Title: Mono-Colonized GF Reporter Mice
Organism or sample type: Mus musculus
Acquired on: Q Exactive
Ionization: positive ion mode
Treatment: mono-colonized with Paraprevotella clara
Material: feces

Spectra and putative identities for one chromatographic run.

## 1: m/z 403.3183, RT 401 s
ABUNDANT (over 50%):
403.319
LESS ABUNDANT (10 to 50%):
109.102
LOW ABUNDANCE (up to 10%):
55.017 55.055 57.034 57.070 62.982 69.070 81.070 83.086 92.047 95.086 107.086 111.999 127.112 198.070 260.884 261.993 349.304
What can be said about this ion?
Likely formula C24H44O3 ([M+Na]+, ion C24H44NaO3+). This ion alone may not settle the call. (p = 0.91).
Peak formulas, by exact mass: 55.017 C3H3O+ | 55.055 C4H7+ | 57.034 C3H5O+ | 57.070 C4H9+ | 69.070 C5H9+ | 81.070 C6H9+ | 83.086 C6H11+ | 95.086 C7H11+ | 107.086 C8H11+ | 109.102 C8H13+ | 127.112 C8H15O+ | 403.319 precursor

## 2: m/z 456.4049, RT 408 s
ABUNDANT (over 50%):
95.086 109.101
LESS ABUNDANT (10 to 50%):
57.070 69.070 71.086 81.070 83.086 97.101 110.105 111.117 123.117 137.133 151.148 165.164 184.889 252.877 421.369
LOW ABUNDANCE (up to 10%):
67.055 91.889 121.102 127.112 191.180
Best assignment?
Composition C27H54NO4+; not identified further. (p = 0.99).
Peak formulas, by exact mass: 57.070 C4H9+ | 67.055 C5H7+ | 69.070 C5H9+ | 71.086 C5H11+ | 81.070 C6H9+ | 83.086 C6H11+ | 95.086 C7H11+ | 97.101 C7H13+ | 109.101 C8H13+ | 111.117 C8H15+ | 123.117 C9H15+ | 127.112 C8H15O+ | 137.133 C10H17+ | 151.148 C11H19+ | 165.164 C12H21+ | 191.180 C14H23+ | 421.369 C27H49O3+ (loss of H2O + NH3)

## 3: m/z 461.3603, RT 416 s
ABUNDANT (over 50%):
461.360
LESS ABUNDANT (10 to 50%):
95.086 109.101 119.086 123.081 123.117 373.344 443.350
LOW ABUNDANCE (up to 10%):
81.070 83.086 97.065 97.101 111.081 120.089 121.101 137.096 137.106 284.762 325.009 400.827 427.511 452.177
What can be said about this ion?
Composition C27H50NaO4+; not identified further. This ion alone may not settle the call. (p = 0.92).
Peak formulas, by exact mass: 81.070 C6H9+ | 83.086 C6H11+ | 95.086 C7H11+ | 97.065 C6H9O+ | 97.101 C7H13+ | 109.101 C8H13+ | 111.081 C7H11O+ | 119.086 C9H11+ | 123.117 C9H15+ | 373.344 C24H46NaO+ (loss of C3H4O3) | 443.350 C27H48NaO3+ (loss of H2O) | 461.360 precursor

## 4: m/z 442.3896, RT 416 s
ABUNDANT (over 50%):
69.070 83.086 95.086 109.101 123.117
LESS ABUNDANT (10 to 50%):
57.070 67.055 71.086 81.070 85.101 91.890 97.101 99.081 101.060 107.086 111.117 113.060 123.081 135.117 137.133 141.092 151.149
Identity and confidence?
Composition C26H52NO4+; not identified further. (p = 0.99).
Peak formulas, by exact mass: 57.070 C4H9+ | 67.055 C5H7+ | 69.070 C5H9+ | 71.086 C5H11+ | 81.070 C6H9+ | 83.086 C6H11+ | 85.101 C6H13+ | 95.086 C7H11+ | 97.101 C7H13+ | 99.081 C6H11O+ | 101.060 C5H9O2+ | 107.086 C8H11+ | 109.101 C8H13+ | 111.117 C8H15+ | 113.060 C6H9O2+ | 123.117 C9H15+ | 135.117 C10H15+ | 137.133 C10H17+ | 141.092 C8H13O2+ | 151.149 C11H19+

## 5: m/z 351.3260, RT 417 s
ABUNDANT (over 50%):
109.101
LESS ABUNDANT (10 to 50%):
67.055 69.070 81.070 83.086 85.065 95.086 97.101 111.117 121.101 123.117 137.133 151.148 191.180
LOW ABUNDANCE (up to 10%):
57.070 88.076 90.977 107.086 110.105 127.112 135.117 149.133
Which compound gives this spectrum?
Likely formula C23H42O2 ([M+H]+, ion C23H43O2+). (p = 0.79).
Peak formulas, by exact mass: 57.070 C4H9+ | 67.055 C5H7+ | 69.070 C5H9+ | 81.070 C6H9+ | 83.086 C6H11+ | 85.065 C5H9O+ | 95.086 C7H11+ | 97.101 C7H13+ | 107.086 C8H11+ | 109.101 C8H13+ | 111.117 C8H15+ | 123.117 C9H15+ | 127.112 C8H15O+ | 135.117 C10H15+ | 137.133 C10H17+ | 149.133 C11H17+ | 151.148 C11H19+ | 191.180 C14H23+

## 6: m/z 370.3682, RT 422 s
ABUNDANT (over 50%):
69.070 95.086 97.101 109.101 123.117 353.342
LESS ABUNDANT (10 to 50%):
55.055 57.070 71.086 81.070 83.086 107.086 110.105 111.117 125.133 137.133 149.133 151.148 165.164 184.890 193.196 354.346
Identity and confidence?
Likely formula C23H44O2 ([M+NH4]+, ion C23H48NO2+). (p = 0.88).
Peak formulas, by exact mass: 55.055 C4H7+ | 57.070 C4H9+ | 69.070 C5H9+ | 71.086 C5H11+ | 81.070 C6H9+ | 83.086 C6H11+ | 95.086 C7H11+ | 97.101 C7H13+ | 107.086 C8H11+ | 109.101 C8H13+ | 111.117 C8H15+ | 123.117 C9H15+ | 125.133 C9H17+ | 137.133 C10H17+ | 149.133 C11H17+ | 151.148 C11H19+ | 165.164 C12H21+ | 193.196 C14H25+ | 353.342 C23H45O2+ (loss of NH3)

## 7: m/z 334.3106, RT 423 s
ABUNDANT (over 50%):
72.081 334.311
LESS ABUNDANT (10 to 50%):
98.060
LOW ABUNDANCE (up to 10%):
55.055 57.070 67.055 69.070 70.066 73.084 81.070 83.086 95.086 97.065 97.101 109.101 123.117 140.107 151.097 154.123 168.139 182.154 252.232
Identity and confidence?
Composition C22H40NO+; not identified further. (p = 1.00).
Peak formulas, by exact mass: 55.055 C4H7+ | 57.070 C4H9+ | 67.055 C5H7+ | 69.070 C5H9+ | 70.066 C4H8N+ | 72.081 C4H10N+ | 81.070 C6H9+ | 83.086 C6H11+ | 95.086 C7H11+ | 97.065 C6H9O+ | 97.101 C7H13+ | 98.060 C5H8NO+ | 109.101 C8H13+ | 140.107 C8H14NO+ | 154.123 C9H16NO+ | 168.139 C10H18NO+ | 182.154 C11H20NO+ | 334.311 precursor

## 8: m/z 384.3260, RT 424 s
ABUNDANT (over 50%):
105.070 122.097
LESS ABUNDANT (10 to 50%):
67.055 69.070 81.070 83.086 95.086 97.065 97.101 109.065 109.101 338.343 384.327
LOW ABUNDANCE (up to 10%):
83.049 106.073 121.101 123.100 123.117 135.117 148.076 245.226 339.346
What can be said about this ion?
Level 3: C26H41NO | [M+H]+ | FA 18:2 amide of phenethylamine or isomer.
Peak formulas, by exact mass: 81.070 C6H9+ | 83.086 C6H11+ | 95.086 C7H11+ | 97.065 C6H9O+ | 97.101 C7H13+ | 105.070 C8H9+ | 109.101 C8H13+ | 122.097 C8H12N+ | 123.117 C9H15+ | 135.117 C10H15+ | 148.076 C9H10NO+ | 384.327 precursor

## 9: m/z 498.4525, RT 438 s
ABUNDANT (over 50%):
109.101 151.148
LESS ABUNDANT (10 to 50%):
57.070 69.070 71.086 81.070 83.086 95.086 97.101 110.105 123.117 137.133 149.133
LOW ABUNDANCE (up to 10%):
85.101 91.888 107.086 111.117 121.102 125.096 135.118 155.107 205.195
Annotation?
Best ion formula, uncertain: C30H60NO4+. (p = 0.61).
Peak formulas, by exact mass: 57.070 C4H9+ | 69.070 C5H9+ | 71.086 C5H11+ | 81.070 C6H9+ | 83.086 C6H11+ | 85.101 C6H13+ | 95.086 C7H11+ | 97.101 C7H13+ | 107.086 C8H11+ | 109.101 C8H13+ | 111.117 C8H15+ | 123.117 C9H15+ | 125.096 C8H13O+ | 135.118 C10H15+ | 137.133 C10H17+ | 149.133 C11H17+ | 151.148 C11H19+ | 155.107 C9H15O2+ | 205.195 C15H25+

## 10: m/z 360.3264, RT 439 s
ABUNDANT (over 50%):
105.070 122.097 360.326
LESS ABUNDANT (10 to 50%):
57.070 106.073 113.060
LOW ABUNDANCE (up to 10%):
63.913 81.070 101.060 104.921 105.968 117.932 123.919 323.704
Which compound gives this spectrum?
Likely formula C24H41NO ([M+H]+, ion C24H42NO+). Class: Fatty Acyls. (p = 0.96).
Structure candidates for C24H41NO [M+H]+, most likely first: C16 0 N-Acyl 2-phenylethylamine, CCCCCCCCCCCCCCCC(=O)NCCc1ccccc1: 0.30 | something else: 0.70
Peak formulas, by exact mass: 57.070 C4H9+ | 81.070 C6H9+ | 105.070 C8H9+ | 122.097 C8H12N+ | 360.326 precursor

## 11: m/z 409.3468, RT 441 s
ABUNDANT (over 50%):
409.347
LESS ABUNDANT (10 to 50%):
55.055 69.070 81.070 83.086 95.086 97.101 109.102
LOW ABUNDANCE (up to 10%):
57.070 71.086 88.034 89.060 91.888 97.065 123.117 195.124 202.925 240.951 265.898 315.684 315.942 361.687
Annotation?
Composition C29H45O+; not identified further. Class: Steroids and steroid derivatives. (p = 0.99).
Structure candidates, most likely first: CCC(C=CC(C)C1CCC2C3CC(=O)C4=CC=CCC4(C)C3CCC12C)C(C)C as [M+H]+: 0.09 | CCC(C=CC(C)C1CCC2C3C(=O)C=C4C=CCCC4(C)C3CCC12C)C(C)C as [M+H]+: 0.06 | CCC(C=CC(C)C1CCC2C3C=CC4(OO)CC(O)CCC4(C)C3CCC12C)C(C)C as [M+H-2H2O]+: 0.04 | something else: 0.81
Peak formulas, by exact mass: 55.055 C4H7+ | 57.070 C4H9+ | 69.070 C5H9+ | 71.086 C5H11+ | 81.070 C6H9+ | 83.086 C6H11+ | 95.086 C7H11+ | 97.065 C6H9O+ | 97.101 C7H13+ | 109.102 C8H13+ | 123.117 C9H15+ | 409.347 precursor

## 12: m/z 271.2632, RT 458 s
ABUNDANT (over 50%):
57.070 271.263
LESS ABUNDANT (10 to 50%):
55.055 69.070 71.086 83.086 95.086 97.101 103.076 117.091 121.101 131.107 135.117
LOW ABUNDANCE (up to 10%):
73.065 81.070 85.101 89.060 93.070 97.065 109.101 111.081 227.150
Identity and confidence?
Likely formula C17H34O2 ([M+H]+, ion C17H35O2+). (p = 0.97).
Structure candidates for C17H34O2 [M+H]+, most likely first: Methyl hexadecanoate, CCCCCCCCCCCCCCCC(=O)OC: 0.38 | something else: 0.62
Peak formulas, by exact mass: 55.055 C4H7+ | 57.070 C4H9+ | 69.070 C5H9+ | 71.086 C5H11+ | 73.065 C4H9O+ | 81.070 C6H9+ | 83.086 C6H11+ | 85.101 C6H13+ | 93.070 C7H9+ | 95.086 C7H11+ | 97.065 C6H9O+ | 97.101 C7H13+ | 103.076 C5H11O2+ | 109.101 C8H13+ | 111.081 C7H11O+ | 117.091 C6H13O2+ | 131.107 C7H15O2+ | 135.117 C10H15+ | 271.263 precursor

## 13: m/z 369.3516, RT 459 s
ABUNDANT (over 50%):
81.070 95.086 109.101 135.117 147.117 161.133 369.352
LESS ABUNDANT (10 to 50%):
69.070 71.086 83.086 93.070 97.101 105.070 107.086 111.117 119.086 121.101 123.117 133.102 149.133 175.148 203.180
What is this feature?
Composition C27H45+; not identified further. Class: Steroids and steroid derivatives. (p = 1.00).
Peak formulas, by exact mass: 69.070 C5H9+ | 71.086 C5H11+ | 81.070 C6H9+ | 83.086 C6H11+ | 93.070 C7H9+ | 95.086 C7H11+ | 97.101 C7H13+ | 105.070 C8H9+ | 107.086 C8H11+ | 109.101 C8H13+ | 111.117 C8H15+ | 119.086 C9H11+ | 123.117 C9H15+ | 133.102 C10H13+ | 135.117 C10H15+ | 147.117 C11H15+ | 149.133 C11H17+ | 161.133 C12H17+ | 175.148 C13H19+ | 203.180 C15H23+ | 369.352 precursor

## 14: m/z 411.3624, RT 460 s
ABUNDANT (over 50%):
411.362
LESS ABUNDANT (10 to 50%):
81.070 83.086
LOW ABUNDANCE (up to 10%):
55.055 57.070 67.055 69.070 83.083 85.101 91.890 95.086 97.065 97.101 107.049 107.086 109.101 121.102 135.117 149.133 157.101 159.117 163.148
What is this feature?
Composition C29H47O+; not identified further. (p = 1.00).
Peak formulas, by exact mass: 55.055 C4H7+ | 57.070 C4H9+ | 67.055 C5H7+ | 69.070 C5H9+ | 81.070 C6H9+ | 83.086 C6H11+ | 85.101 C6H13+ | 95.086 C7H11+ | 97.065 C6H9O+ | 97.101 C7H13+ | 107.049 C7H7O+ | 107.086 C8H11+ | 109.101 C8H13+ | 135.117 C10H15+ | 149.133 C11H17+ | 157.101 C12H13+ | 159.117 C12H15+ | 163.148 C12H19+ | 411.362 precursor

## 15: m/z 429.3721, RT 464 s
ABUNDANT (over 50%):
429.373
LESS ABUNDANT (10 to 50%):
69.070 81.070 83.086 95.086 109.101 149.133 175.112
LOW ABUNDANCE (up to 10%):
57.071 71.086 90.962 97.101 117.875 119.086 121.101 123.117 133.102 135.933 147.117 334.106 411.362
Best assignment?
Composition C29H49O2+; not identified further. (p = 1.00).
Peak formulas, by exact mass: 57.071 C4H9+ | 69.070 C5H9+ | 71.086 C5H11+ | 81.070 C6H9+ | 83.086 C6H11+ | 95.086 C7H11+ | 97.101 C7H13+ | 109.101 C8H13+ | 119.086 C9H11+ | 123.117 C9H15+ | 133.102 C10H13+ | 147.117 C11H15+ | 149.133 C11H17+ | 175.112 C12H15O+ | 411.362 C29H47O+ (loss of H2O) | 429.373 precursor

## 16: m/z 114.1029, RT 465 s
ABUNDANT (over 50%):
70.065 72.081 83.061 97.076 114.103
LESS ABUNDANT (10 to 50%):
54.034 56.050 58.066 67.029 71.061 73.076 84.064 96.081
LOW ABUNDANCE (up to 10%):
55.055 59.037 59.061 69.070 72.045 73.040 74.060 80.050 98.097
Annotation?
Composition C5H12N3+; not identified further. (p = 1.00).
Peak formulas, by exact mass: 54.034 C3H4N+ (loss of C2H8N2) | 55.055 C4H7+ (loss of CH5N3) | 56.050 C3H6N+ (loss of C2H6N2) | 58.066 C3H8N+ (loss of C2H4N2) | 59.061 C2H7N2+ (loss of C3H5N) | 70.065 C4H8N+ (loss of CH4N2) | 71.061 C3H7N2+ (loss of C2H5N) | 72.081 C4H10N+ (loss of CH2N2) | 73.076 C3H9N2+ (loss of C2H3N) | 83.061 C4H7N2+ (loss of CH5N) | 97.076 C5H9N2+ (loss of NH3) | 114.103 precursor

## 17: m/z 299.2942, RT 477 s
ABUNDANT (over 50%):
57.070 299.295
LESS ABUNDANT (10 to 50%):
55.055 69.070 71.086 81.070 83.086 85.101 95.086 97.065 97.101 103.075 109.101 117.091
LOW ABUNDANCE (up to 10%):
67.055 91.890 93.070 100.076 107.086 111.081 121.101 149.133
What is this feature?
Likely formula C19H38O2 ([M+H]+, ion C19H39O2+). (p = 0.93).
Peak formulas, by exact mass: 55.055 C4H7+ | 57.070 C4H9+ | 67.055 C5H7+ | 69.070 C5H9+ | 71.086 C5H11+ | 81.070 C6H9+ | 83.086 C6H11+ | 85.101 C6H13+ | 93.070 C7H9+ | 95.086 C7H11+ | 97.065 C6H9O+ | 97.101 C7H13+ | 103.075 C5H11O2+ | 107.086 C8H11+ | 109.101 C8H13+ | 111.081 C7H11O+ | 117.091 C6H13O2+ | 149.133 C11H17+ | 299.295 precursor

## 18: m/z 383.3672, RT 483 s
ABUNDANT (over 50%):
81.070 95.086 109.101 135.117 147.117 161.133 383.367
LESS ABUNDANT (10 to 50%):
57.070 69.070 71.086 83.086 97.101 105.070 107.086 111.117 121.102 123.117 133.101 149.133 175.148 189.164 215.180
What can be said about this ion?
Composition C28H47+; not identified further. (p = 1.00).
Structure candidates, most likely first: Campesterol, CC(C)C(C)CCC(C)C1CCC2C3CC=C4CC(O)CCC4(C)C3CCC12C as [M+H-H2O]+: 0.26 | 6alpha-hydroxycampestanol, CC(C)C(C)CCC(C)C1CCC2C3CC(O)C4CC(O)CCC4(C)C3CCC12C as [M+H-2H2O]+: 0.04 | something else: 0.70
Peak formulas, by exact mass: 57.070 C4H9+ | 69.070 C5H9+ | 71.086 C5H11+ | 81.070 C6H9+ | 83.086 C6H11+ | 95.086 C7H11+ | 97.101 C7H13+ | 105.070 C8H9+ | 107.086 C8H11+ | 109.101 C8H13+ | 111.117 C8H15+ | 123.117 C9H15+ | 133.101 C10H13+ | 135.117 C10H15+ | 147.117 C11H15+ | 149.133 C11H17+ | 161.133 C12H17+ | 175.148 C13H19+ | 189.164 C14H21+ | 215.180 C16H23+ | 383.367 precursor
